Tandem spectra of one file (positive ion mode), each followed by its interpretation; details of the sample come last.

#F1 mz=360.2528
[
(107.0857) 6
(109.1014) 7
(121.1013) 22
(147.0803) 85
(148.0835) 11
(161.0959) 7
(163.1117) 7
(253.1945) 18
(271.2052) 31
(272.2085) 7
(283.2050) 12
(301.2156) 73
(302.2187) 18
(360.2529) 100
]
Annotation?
Ion formula C22H34NO3+; adduct and structure open. Likely class: Prenol lipids. Estimated probability 1.00. RT 209 s.
Fragment ions: 360.2529 C22H34NO3+ precursor; 301.2156 C20H29O2+; 283.2050 C20H27O+; 271.2052 C19H27O+; 253.1945 C19H25+; 163.1117 C11H15O+; 161.0959 C11H13O+; 109.1014 C8H13+; 107.0857 C8H11+

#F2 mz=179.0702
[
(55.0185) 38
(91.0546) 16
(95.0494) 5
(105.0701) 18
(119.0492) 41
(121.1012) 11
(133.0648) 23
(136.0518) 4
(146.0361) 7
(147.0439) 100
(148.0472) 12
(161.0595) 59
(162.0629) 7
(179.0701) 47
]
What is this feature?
C10H10O3, seen as [M+H]+. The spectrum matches Coniferyl aldehyde, COc1cc(C=CC=O)ccc1O (MSI level 2). RT 196 s.
Fragment ions: 179.0701 C10H11O3+ precursor; 161.0595 C10H9O2+; 147.0439 C9H7O2+ coumaroyl acylium; 133.0648 C9H9O+; 119.0492 C8H7O+; 105.0701 C8H9+; 95.0494 C6H7O+; 91.0546 C7H7+ benzyl/tropylium; 55.0185 C3H3O+

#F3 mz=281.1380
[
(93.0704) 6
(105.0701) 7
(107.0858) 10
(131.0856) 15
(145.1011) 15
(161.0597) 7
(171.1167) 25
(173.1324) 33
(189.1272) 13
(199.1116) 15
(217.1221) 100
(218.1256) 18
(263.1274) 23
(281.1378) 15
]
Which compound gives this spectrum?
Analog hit: Gibberellin A14 | C=C1CC23CC1CCC2C1(C)CCC(O)C(C)(C(=O)O)C1C3C(=O)O | [M+H]+ | delta -68.0626 | -C5H8. 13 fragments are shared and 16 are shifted. Likely C15H20O5, observed as [M+H]+. The link is tentative. RT 175 s.
Fragment ions: 281.1378 C15H21O5+ precursor; 263.1274 C15H19O4+; 217.1221 C14H17O2+; 199.1116 C14H15O+; 189.1272 C13H17O+; 107.0858 C8H11+; 105.0701 C8H9+; 93.0704 C7H9+

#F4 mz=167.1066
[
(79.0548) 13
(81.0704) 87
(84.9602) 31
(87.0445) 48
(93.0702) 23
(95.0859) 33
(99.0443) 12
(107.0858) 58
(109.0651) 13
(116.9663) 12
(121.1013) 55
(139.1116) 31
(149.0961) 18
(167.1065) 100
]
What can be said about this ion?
Ion formula C10H15O2+; adduct and structure open. Estimated probability 1.00. RT 210 s.
Fragment ions: 167.1065 C10H15O2+ precursor; 139.1116 C9H15O+; 109.0651 C7H9O+; 107.0858 C8H11+; 99.0443 C5H7O2+; 95.0859 C7H11+; 93.0702 C7H9+; 87.0445 C4H7O2+; 81.0704 C6H9+; 79.0548 C6H7+

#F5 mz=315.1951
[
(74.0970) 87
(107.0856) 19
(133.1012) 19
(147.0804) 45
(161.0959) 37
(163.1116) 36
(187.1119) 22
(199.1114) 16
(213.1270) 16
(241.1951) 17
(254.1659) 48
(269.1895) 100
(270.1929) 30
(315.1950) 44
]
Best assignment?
Ion formula C20H27O3+; adduct and structure open. Estimated probability 1.00. RT 196 s.
Fragment ions: 315.1950 C20H27O3+ precursor; 269.1895 C19H25O+; 254.1659 C18H22O+•; 241.1951 C18H25+; 213.1270 C15H17O+; 199.1114 C14H15O+; 187.1119 C13H15O+; 163.1116 C11H15O+; 161.0959 C11H13O+; 107.0856 C8H11+

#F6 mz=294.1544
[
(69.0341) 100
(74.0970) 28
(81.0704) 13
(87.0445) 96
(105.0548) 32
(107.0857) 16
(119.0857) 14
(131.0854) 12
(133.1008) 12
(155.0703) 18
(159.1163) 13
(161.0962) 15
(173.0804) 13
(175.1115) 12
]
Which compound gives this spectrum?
Ion formula C12H24NO7+; adduct and structure open. Estimated probability 1.00. RT 183 s.
Fragment ions: 173.0804 C8H13O4+; 161.0962 C11H13O+; 155.0703 C8H11O3+; 119.0857 C9H11+; 107.0857 C8H11+; 105.0548 C4H9O3+; 87.0445 C4H7O2+; 81.0704 C6H9+; 69.0341 C4H5O+

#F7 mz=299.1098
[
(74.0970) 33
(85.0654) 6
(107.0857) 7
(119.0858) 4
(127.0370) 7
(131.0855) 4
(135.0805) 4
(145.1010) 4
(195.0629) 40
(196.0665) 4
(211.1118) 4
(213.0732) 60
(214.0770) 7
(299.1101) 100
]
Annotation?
Ion C12H20NaO7+, likely [M+Na]+ of C12H20O7; structure open. Estimated probability 0.96. RT 184 s.
Fragment ions: 299.1101 C12H20NaO7+ precursor; 213.0732 C8H14NaO5+; 195.0629 C8H12NaO4+; 135.0805 C9H11O+; 127.0370 C4H8NaO3+; 119.0858 C9H11+; 107.0857 C8H11+; 85.0654 C5H9O+
Structure candidates for C12H20O7 [M+Na]+, most likely first: 3R-[3R-(3R-Hydroxybutyryloxy)-butyryloxy)buteric acid, CC(O)CC(=O)OC(C)CC(=O)OC(C)CC(=O)O 29%; something else 71%

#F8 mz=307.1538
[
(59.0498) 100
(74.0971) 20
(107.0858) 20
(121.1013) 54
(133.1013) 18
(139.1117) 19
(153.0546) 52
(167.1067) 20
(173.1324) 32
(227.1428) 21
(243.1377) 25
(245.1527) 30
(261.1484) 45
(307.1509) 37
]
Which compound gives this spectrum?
Ion formula C17H23O5+; adduct and structure open. Estimated probability 1.00. RT 197 s.
Fragment ions: 307.1509 C17H23O5+ precursor; 261.1484 C16H21O3+; 243.1377 C16H19O2+; 227.1428 C16H19O+; 167.1067 C10H15O2+; 153.0546 C8H9O3+; 139.1117 C9H15O+; 107.0858 C8H11+; 59.0498 C3H7O+
Structure candidates for C17H22O5 [M+H]+, most likely first: Tenulin, CC1CC2OC(=O)C3(C)C2C(OC3(C)O)C2(C)C(=O)C=CC12 11%; CC1CCC23C4C(=O)OC2(C1)OC1OC(=O)C4C1(C)C3(C)C 5%; CC1CCC2C(=C3CC3)C(=O)OC3OC4(C)CCC1C32OO4 4%; something else 80%

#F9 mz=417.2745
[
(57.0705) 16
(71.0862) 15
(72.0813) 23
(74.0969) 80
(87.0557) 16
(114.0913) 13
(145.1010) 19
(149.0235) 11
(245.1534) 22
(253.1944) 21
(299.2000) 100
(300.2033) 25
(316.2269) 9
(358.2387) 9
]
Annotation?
Ion formula C24H37N2O4+; adduct and structure open. This ion alone may not settle the call. Estimated probability 0.97. RT 191 s.
Fragment ions: 358.2387 C22H32NO3+; 316.2269 C20H30NO2+; 299.2000 C20H27O2+; 253.1944 C19H25+; 245.1534 C16H21O2+; 149.0235 C8H5O3+; 114.0913 C6H12NO+; 87.0557 C3H7N2O+; 74.0969 C4H12N+; 72.0813 C4H10N+; 71.0862 C5H11+; 57.0705 C4H9+

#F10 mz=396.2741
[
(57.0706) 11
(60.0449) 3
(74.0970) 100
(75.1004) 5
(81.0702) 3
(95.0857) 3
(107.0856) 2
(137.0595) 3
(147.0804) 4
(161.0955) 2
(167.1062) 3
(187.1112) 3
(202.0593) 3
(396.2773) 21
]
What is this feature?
Ion formula C22H38NO5+; adduct and structure open. Estimated probability 0.99. RT 175 s.
Fragment ions: 396.2773 C22H38NO5+ precursor; 57.0706 C4H9+

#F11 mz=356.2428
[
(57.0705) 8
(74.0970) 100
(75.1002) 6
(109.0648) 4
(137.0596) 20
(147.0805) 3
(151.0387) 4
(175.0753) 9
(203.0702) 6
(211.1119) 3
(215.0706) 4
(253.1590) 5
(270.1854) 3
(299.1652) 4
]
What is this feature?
Ion formula C19H34NO5+; adduct and structure open. Estimated probability 0.96. RT 205 s.
Fragment ions: 253.1590 C18H21O+; 175.0753 C11H11O2+; 151.0387 C8H7O3+; 137.0596 C8H9O2+; 57.0705 C4H9+

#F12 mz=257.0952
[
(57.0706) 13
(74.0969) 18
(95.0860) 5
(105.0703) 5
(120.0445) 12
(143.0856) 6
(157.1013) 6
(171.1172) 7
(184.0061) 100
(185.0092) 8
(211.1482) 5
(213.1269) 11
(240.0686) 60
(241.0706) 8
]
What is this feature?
Ion C11H17N2O3S+, likely [M+H]+ of C11H16N2O3S; structure open. Likely class: Benzene and substituted derivatives. Estimated probability 0.96. RT 208 s.
Fragment ions: 240.0686 C11H14NO3S+; 184.0061 C7H6NO3S+; 120.0445 C7H6NO+; 105.0703 C8H9+; 95.0860 C7H11+; 74.0969 C4H12N+; 57.0706 C4H9+

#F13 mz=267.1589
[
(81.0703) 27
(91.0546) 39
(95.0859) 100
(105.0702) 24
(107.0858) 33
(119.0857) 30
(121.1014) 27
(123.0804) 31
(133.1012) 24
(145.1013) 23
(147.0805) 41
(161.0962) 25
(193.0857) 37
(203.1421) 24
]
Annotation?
Ion formula C15H23O4+; adduct and structure open. Estimated probability 1.00. RT 202 s.
Fragment ions: 193.0857 C11H13O3+; 161.0962 C11H13O+; 123.0804 C8H11O+; 119.0857 C9H11+; 107.0858 C8H11+; 105.0702 C8H9+; 95.0859 C7H11+; 91.0546 C7H7+; 81.0703 C6H9+

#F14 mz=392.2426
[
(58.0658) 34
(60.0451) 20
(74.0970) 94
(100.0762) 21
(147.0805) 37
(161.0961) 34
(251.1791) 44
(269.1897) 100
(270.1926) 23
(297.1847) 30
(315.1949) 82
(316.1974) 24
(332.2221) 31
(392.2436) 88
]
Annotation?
Ion formula C22H34NO5+; adduct and structure open. Likely class: Prenol lipids. Estimated probability 1.00. RT 195 s.
Fragment ions: 392.2436 C22H34NO5+ precursor; 332.2221 C20H30NO3+; 315.1949 C20H27O3+; 297.1847 C20H25O2+; 269.1897 C19H25O+; 251.1791 C19H23+; 161.0961 C11H13O+

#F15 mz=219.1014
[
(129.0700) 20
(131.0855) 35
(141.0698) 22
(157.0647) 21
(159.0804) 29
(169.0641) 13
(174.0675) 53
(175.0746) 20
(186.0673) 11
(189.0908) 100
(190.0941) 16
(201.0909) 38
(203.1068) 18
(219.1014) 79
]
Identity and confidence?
Ion formula C13H15O3+; adduct and structure open. Estimated probability 1.00. RT 182 s.
Fragment ions: 219.1014 C13H15O3+ precursor; 201.0909 C13H13O2+; 189.0908 C12H13O2+; 186.0673 C12H10O2+•; 175.0746 C11H11O2+; 174.0675 C11H10O2+•; 169.0641 C12H9O+; 159.0804 C11H11O+; 157.0647 C11H9O+; 141.0698 C11H9+; 129.0700 C10H9+

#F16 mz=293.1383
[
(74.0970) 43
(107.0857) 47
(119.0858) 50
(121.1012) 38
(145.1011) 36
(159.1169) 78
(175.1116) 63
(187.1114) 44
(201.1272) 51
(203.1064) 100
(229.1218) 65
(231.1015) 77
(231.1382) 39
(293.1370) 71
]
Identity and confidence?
Ion formula C16H21O5+; adduct and structure open. Estimated probability 1.00. RT 194 s.
Fragment ions: 293.1370 C16H21O5+ precursor; 231.1382 C15H19O2+; 231.1015 C14H15O3+; 229.1218 C15H17O2+; 203.1064 C13H15O2+; 201.1272 C14H17O+; 187.1114 C13H15O+; 175.1116 C12H15O+; 119.0858 C9H11+; 107.0857 C8H11+

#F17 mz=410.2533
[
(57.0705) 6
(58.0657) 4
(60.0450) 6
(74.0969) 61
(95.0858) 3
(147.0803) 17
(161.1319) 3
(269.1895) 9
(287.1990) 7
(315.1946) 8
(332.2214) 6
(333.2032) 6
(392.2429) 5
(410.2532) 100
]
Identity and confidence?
Ion formula C22H36NO6+; adduct and structure open. Estimated probability 0.99. RT 191 s.
Fragment ions: 410.2532 C22H36NO6+ precursor; 392.2429 C22H34NO5+; 332.2214 C20H30NO3+; 269.1895 C19H25O+; 161.1319 C12H17+; 95.0858 C7H11+; 74.0969 C4H12N+; 60.0450 C2H6NO+; 58.0657 C3H8N+; 57.0705 C4H9+

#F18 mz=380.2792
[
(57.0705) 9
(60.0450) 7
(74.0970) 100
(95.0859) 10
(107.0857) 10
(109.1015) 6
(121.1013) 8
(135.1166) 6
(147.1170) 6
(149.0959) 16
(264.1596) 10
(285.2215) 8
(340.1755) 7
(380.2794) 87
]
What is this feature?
Ion formula C22H38NO4+; adduct and structure open. Estimated probability 1.00. RT 205 s.
Fragment ions: 380.2794 C22H38NO4+ precursor; 285.2215 C20H29O+; 264.1596 C15H22NO3+; 109.1015 C8H13+; 107.0857 C8H11+; 95.0859 C7H11+; 74.0970 C4H12N+; 60.0450 C2H6NO+; 57.0705 C4H9+

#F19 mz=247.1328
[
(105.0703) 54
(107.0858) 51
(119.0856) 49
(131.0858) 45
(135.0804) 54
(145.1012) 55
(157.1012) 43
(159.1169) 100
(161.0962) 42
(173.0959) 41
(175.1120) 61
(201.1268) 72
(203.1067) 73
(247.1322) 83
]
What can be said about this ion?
Ion formula C15H19O3+; adduct and structure open. Estimated probability 1.00. RT 199 s.
Fragment ions: 247.1322 C15H19O3+ precursor; 203.1067 C13H15O2+; 201.1268 C14H17O+; 175.1120 C12H15O+; 173.0959 C12H13O+; 161.0962 C11H13O+; 135.0804 C9H11O+; 119.0856 C9H11+; 107.0858 C8H11+; 105.0703 C8H9+

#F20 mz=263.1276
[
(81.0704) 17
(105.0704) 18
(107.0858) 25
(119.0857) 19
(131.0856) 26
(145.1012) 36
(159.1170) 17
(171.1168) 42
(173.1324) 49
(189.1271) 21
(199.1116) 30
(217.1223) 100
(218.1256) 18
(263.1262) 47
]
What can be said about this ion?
Ion formula C15H19O4+; adduct and structure open. Estimated probability 1.00. RT 175 s.
Fragment ions: 263.1262 C15H19O4+ precursor; 217.1223 C14H17O2+; 199.1116 C14H15O+; 189.1271 C13H17O+; 119.0857 C9H11+; 107.0858 C8H11+; 105.0704 C8H9+; 81.0704 C6H9+

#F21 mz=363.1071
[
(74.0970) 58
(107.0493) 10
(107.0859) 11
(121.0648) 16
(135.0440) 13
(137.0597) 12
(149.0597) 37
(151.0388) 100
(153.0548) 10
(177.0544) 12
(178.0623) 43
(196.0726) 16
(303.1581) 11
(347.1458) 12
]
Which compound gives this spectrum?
Ion C18H19O8+, likely [M+H]+ of C18H18O8; structure open. Estimated probability 0.96. RT 202 s.
Fragment ions: 196.0726 C10H12O4+•; 178.0623 C10H10O3+•; 177.0544 C10H9O3+; 153.0548 C8H9O3+; 151.0388 C8H7O3+; 149.0597 C9H9O2+; 137.0597 C8H9O2+; 135.0440 C8H7O2+; 121.0648 C8H9O+; 107.0859 C8H11+; 107.0493 C7H7O+
Structure candidates for C18H18O8 [M+H]+, most likely first: COc1cc(C(=O)C(CO)Oc2ccc(C(=O)O)cc2OC)ccc1O (in silico) 12%; COc1cc(C(=O)O)ccc1OC(C)Oc1ccc(C(=O)O)cc1OC 4%; something else 84%

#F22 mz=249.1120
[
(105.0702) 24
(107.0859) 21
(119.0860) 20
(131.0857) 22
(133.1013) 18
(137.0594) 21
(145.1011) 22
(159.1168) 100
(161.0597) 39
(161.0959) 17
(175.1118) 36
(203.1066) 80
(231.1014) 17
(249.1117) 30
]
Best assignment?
Ion formula C14H17O4+; adduct and structure open. Estimated probability 0.98. RT 196 s.
Fragment ions: 249.1117 C14H17O4+ precursor; 231.1014 C14H15O3+; 203.1066 C13H15O2+; 175.1118 C12H15O+; 161.0959 C11H13O+; 161.0597 C10H9O2+; 137.0594 C8H9O2+; 119.0860 C9H11+; 107.0859 C8H11+; 105.0702 C8H9+

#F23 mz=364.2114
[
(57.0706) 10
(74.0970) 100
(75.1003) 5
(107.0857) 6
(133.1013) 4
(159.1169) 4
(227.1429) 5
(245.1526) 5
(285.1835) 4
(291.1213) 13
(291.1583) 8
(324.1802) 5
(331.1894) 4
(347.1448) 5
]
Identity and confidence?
Ion formula C20H30NO5+; adduct and structure open. Estimated probability 0.98. RT 207 s.
Fragment ions: 324.1802 C17H26NO5+; 227.1429 C16H19O+; 107.0857 C8H11+; 57.0706 C4H9+

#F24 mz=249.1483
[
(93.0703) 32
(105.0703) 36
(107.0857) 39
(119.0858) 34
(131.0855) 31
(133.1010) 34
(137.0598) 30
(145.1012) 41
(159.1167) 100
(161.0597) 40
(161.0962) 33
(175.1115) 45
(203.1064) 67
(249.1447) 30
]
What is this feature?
Best ion formula, uncertain: C15H21O3+. Estimated probability 0.88. RT 192 s.
Fragment ions: 203.1064 C13H15O2+; 175.1115 C12H15O+; 161.0962 C11H13O+; 161.0597 C10H9O2+; 137.0598 C8H9O2+; 119.0858 C9H11+; 107.0857 C8H11+; 105.0703 C8H9+; 93.0703 C7H9+

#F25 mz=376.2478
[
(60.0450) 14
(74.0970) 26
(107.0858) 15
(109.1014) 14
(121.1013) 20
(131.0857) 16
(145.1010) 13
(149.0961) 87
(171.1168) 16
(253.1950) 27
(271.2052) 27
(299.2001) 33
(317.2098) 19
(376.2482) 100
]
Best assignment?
Ion formula C22H34NO4+; adduct and structure open. Likely class: Prenol lipids. Estimated probability 0.99. RT 206 s.
Fragment ions: 376.2482 C22H34NO4+ precursor; 299.2001 C20H27O2+; 271.2052 C19H27O+; 253.1950 C19H25+; 109.1014 C8H13+; 107.0858 C8H11+; 74.0970 C4H12N+; 60.0450 C2H6NO+

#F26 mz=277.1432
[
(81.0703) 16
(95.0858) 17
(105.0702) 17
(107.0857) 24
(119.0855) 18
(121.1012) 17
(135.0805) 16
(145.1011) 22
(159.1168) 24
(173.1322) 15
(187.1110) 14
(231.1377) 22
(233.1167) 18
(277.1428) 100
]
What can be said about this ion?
Ion formula C16H21O4+; adduct and structure open. Estimated probability 0.99. RT 208 s.
Fragment ions: 277.1428 C16H21O4+ precursor; 233.1167 C14H17O3+; 231.1377 C15H19O2+; 187.1110 C13H15O+; 135.0805 C9H11O+; 119.0855 C9H11+; 107.0857 C8H11+; 105.0702 C8H9+; 95.0858 C7H11+; 81.0703 C6H9+

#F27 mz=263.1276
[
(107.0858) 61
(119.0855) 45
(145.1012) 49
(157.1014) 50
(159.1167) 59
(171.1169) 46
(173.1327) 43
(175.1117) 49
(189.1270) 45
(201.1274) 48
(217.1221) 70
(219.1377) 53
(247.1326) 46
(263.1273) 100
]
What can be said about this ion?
Ion formula C15H19O4+; adduct and structure open. Estimated probability 1.00. RT 202 s.
Fragment ions: 263.1273 C15H19O4+ precursor; 219.1377 C14H19O2+; 217.1221 C14H17O2+; 201.1274 C14H17O+; 189.1270 C13H17O+; 175.1117 C12H15O+; 119.0855 C9H11+; 107.0858 C8H11+

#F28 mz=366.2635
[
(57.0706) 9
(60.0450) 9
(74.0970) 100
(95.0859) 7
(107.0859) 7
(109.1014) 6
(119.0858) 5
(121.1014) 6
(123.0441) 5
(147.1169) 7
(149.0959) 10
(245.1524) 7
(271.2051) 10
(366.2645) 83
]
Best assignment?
Ion formula C21H36NO4+; adduct and structure open. Estimated probability 0.99. RT 175 s.
Fragment ions: 366.2645 C21H36NO4+ precursor; 271.2051 C19H27O+; 123.0441 C7H7O2+; 119.0858 C9H11+; 109.1014 C8H13+; 107.0859 C8H11+; 95.0859 C7H11+; 57.0706 C4H9+

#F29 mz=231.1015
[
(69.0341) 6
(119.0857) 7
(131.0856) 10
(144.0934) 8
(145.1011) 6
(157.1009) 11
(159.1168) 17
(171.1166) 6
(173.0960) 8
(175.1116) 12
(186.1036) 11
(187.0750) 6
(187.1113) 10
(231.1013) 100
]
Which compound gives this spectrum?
Ion formula C14H15O3+; adduct and structure open. Estimated probability 0.98. RT 196 s.
Fragment ions: 231.1013 C14H15O3+ precursor; 187.1113 C13H15O+; 187.0750 C12H11O2+; 186.1036 C13H14O+•; 175.1116 C12H15O+; 173.0960 C12H13O+; 144.0934 C11H12+•; 119.0857 C9H11+; 69.0341 C4H5O+

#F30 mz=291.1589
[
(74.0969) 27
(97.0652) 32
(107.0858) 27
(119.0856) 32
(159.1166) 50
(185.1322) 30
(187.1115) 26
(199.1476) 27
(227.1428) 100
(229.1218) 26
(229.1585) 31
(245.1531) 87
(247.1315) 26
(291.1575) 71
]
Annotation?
No confident match or formula. RT 199 s.

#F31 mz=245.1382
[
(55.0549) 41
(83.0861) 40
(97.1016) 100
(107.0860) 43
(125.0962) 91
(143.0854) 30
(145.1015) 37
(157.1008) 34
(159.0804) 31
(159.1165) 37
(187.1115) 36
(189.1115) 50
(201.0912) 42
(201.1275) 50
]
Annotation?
Ion formula C12H21O5+; adduct and structure open. Estimated probability 0.97. RT 193 s.
Fragment ions: 189.1115 C9H17O4+; 159.0804 C11H11O+; 143.0854 C11H11+; 125.0962 C8H13O+; 107.0860 C8H11+; 97.1016 C7H13+; 83.0861 C6H11+; 55.0549 C4H7+

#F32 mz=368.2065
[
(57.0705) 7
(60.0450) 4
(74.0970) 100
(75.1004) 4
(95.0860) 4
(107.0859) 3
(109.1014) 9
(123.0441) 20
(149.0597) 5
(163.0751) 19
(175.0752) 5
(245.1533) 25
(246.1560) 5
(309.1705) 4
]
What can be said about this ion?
Ion formula C19H30NO6+; adduct and structure open. Estimated probability 0.94. RT 184 s.
Fragment ions: 309.1705 C17H25O5+; 245.1533 C16H21O2+; 175.0752 C11H11O2+; 163.0751 C10H11O2+; 149.0597 C9H9O2+; 123.0441 C7H7O2+; 109.1014 C8H13+; 57.0705 C4H9+

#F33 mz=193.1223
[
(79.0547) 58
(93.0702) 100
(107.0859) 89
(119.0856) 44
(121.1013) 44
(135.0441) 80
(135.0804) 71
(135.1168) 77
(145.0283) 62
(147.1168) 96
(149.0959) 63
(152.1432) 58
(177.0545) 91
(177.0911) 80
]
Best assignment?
Ion formula C12H17O2+; adduct and structure open. Estimated probability 1.00. RT 176 s.
Fragment ions: 177.0911 C11H13O2+; 135.0804 C9H11O+; 135.0441 C8H7O2+; 119.0856 C9H11+; 107.0859 C8H11+; 93.0702 C7H9+; 79.0547 C6H7+

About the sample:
Source given for the study: environmental samples
MS platform: Q Exactive HF
Preparation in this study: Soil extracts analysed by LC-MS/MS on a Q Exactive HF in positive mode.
Method: positive mode LC-MS/MS, Q Exactive HF
Material: forest soil
Setting: forest
Project: Tuebingen Forest Soil Meta-Metabolome
Tags: Soil, Meta-Metabolome
